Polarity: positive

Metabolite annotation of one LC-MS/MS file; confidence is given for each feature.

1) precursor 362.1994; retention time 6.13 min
93.0697 (22), 100.0391 (66, C4H6NO2+), 107.0851 (22), 110.0599 (138, C6H8NO+), 118.0497 (86, C4H8NO3+), 128.0705 (42, C6H10NO2+), 146.0810 (19), 192.0685 (68, C7H14NO3S+), 202.1215 (20), 210.0791 (39), 238.1800 (21), 280.1905 (117, C16H26NO3+), 298.2004 (999, C16H28NO4+), 327.1229 (25), 327.1592 (20), 344.1880 (81, C17H30NO4S+), 345.1698 (27), 362.1982 (202, precursor)
Assignment: Formula C17H31NO5S ([M+H]+), rings plus double bonds: 3. No structure assigned.

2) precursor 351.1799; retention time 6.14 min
93.0697 (269, C7H9+), 95.0854 (276, C7H11+), 99.0439 (311, C5H7O2+), 107.0854 (339, C8H11+), 109.0646 (299, C7H9O+), 119.0854 (290, C9H11+), 133.1011 (292), 135.0804 (263), 145.1009 (276), 149.0956 (258, C10H13O+), 159.1167 (243), 269.1528 (264, C18H21O2+), 287.1633 (441, C18H23O3+), 315.1580 (441, C19H23O4+), 315.1945 (361), 333.1685 (711, C19H25O5+), 333.2057 (279), 351.1780 (999, precursor)
Assignment: The ion is C19H27O6+.

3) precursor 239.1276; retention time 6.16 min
93.0697 (399, C7H9+), 95.0854 (198, C7H11+), 105.0698 (272, C8H9+), 107.0854 (286, C8H11+), 109.0647 (197, C7H9O+), 119.0853 (337, C9H11+), 133.1009 (418), 135.0802 (174), 137.0959 (213, C9H13O+), 147.1166 (300, C11H15+), 161.0959 (342, C11H13O+), 175.1114 (493, C12H15O+), 179.1064 (493, C11H15O2+), 193.1219 (630, C12H17O2+), 203.1064 (357, C13H15O2+), 221.1170 (999, C13H17O3+), 221.1515 (273), 239.1266 (676, precursor)
Assignment: Likely formula C13H18O4 ([M+H]+, ion C13H19O4+).

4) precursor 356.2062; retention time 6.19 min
87.0440 (233, C4H7O2+), 107.0853 (160, C8H11+), 163.1116 (222, C11H15O+), 205.1220 (438, C13H17O2+), 229.1579 (163, C16H21O+), 257.1531 (277, C17H21O2+), 261.1476 (175, C16H21O3+), 275.1274 (231, C16H19O4+), 275.1635 (418, C17H23O3+), 285.1478 (259, C18H21O3+), 293.1376 (312, C16H21O5+), 293.1738 (160, C17H25O4+), 303.1219 (205), 303.1581 (686, C18H23O4+), 321.1318 (449), 321.1691 (999, C18H25O5+), 339.1427 (331), 339.1801 (428, C18H27O6+)
Assignment: Likely formula C18H26O6 ([M+NH4]+, ion C18H30NO6+).

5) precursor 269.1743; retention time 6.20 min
101.0595 (328, C5H9O2+), 107.0854 (396, C8H11+), 121.1010 (382), 123.1166 (370, C9H15+), 133.1010 (281), 145.1010 (330), 159.1166 (286), 187.1479 (291, C14H19+), 191.1062 (372, C12H15O2+), 191.1426 (277, C13H19O+), 193.1217 (310, C12H17O2+), 205.1222 (345, C13H17O2+), 205.1583 (399, C14H21O+), 211.1324 (987, C12H19O3+), 233.1531 (762, C15H21O2+), 251.1272 (311), 251.1637 (999, C15H23O3+), 269.1754 (452, precursor)
Assignment: The ion is C15H25O4+.
